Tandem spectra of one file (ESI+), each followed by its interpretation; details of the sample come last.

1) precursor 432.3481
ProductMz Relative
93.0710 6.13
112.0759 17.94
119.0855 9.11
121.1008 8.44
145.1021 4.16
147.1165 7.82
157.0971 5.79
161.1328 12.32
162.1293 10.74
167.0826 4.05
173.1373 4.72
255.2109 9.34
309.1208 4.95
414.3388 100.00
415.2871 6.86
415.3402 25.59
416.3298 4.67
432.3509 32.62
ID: Composition C27H46NO3+; not identified further. Estimated probability 1.00. Eluted at 204 s.
Peaks:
- 432.3509: C27H46NO3+ precursor
- 414.3388: C27H44NO2+ (loss of H2O)
- 255.2109: C19H27+
- 162.1293: C11H16N+
- 161.1328: C12H17+
- 145.1021: C11H13+
- 119.0855: C9H11+
- 112.0759: C6H10NO+
- 93.0710: C7H9+

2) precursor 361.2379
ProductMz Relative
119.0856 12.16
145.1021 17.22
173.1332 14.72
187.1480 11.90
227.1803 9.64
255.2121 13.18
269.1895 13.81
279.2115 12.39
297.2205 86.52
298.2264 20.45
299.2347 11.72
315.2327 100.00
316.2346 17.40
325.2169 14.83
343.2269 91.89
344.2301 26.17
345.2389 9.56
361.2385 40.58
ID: Ion C22H33O4+, likely [M+H]+ of C22H32O4; structure open. Estimated probability 0.97. Eluted at 207 s.
Ranked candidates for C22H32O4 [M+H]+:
- CC(C(=O)O)C1CCC2C3CCC4CC5CCC4(C)C3(O5)C(=O)CC12C (0.10)
- CC(=O)C1(O)CCC2C3CC=C4CC(OC=O)CCC4(C)C3CCC21C (0.03)
- CC(=O)C1(C(=O)O)CCC2C3CC=C4CC(O)CCC4(C)C3CCC21C (0.03)
- other (0.84)
Peaks:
- 361.2385: C22H33O4+ precursor
- 343.2269: C22H31O3+ (loss of H2O)
- 325.2169: C22H29O2+ (loss of 2 H2O)
- 315.2327: C21H31O2+ (loss of CH2O2)
- 279.2115: C21H27+ (loss of CH6O4)
- 255.2121: C19H27+
- 227.1803: C17H23+
- 173.1332: C13H17+
- 145.1021: C11H13+
- 119.0856: C9H11+

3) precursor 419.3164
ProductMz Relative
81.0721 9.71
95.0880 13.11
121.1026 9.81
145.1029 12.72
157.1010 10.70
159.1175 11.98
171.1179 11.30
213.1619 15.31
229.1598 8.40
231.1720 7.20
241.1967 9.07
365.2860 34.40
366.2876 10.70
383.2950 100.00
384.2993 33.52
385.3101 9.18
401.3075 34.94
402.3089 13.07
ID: Composition C26H43O4+; not identified further. Estimated probability 1.00. Eluted at 218 s.
Ranked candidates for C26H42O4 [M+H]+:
- CCC1C(=O)C2C3CCC(C(C)CCC(=O)O)C3(C)CCC2C2(C)CCC(O)CC12 (0.30)
- CC(CCCCC(=O)O)C1CCC2C3C(=O)CC4CC(O)CCC4(C)C3CCC12C (in silico) (0.04)
- other (0.66)
Peaks:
- 401.3075: C26H41O3+ (loss of H2O)
- 383.2950: C26H39O2+ (loss of 2 H2O)
- 365.2860: C26H37O+ (loss of 3 H2O)
- 241.1967: C18H25+
- 229.1598: C16H21O+
- 171.1179: C13H15+
- 159.1175: C12H15+
- 145.1029: C11H13+
- 121.1026: C9H13+

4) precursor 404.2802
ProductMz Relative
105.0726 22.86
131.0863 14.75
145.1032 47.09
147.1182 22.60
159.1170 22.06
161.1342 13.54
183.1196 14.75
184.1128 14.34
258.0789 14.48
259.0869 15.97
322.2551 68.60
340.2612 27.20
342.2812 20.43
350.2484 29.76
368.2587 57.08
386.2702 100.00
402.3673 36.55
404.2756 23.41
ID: Composition C24H38NO4+; not identified further. Estimated probability 0.95. Eluted at 221 s.
Peaks:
- 386.2702: C24H36NO3+ (loss of H2O)
- 368.2587: C24H34NO2+ (loss of 2 H2O)
- 350.2484: C24H32NO+ (loss of 3 H2O)
- 342.2812: C23H36NO+ (loss of CH2O3)
- 322.2551: C23H32N+ (loss of CH6O4)
- 184.1128: C13H14N+
- 161.1342: C12H17+
- 159.1170: C12H15+
- 147.1182: C11H15+
- 131.0863: C10H11+

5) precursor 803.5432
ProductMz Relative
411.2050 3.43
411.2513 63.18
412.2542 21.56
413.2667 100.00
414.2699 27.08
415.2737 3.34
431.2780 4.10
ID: Composition C48H76NaO8+; not identified further. Estimated probability 1.00. Eluted at 227 s.
Peaks:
- 413.2667: C24H38NaO4+
- 411.2513: C24H36NaO4+

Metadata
Source: Homo sapiens
Instrument: maXis
Material: feces (swab extract)
Extract: 90% ethanol
Data set: AMG 500 09202016
Accession: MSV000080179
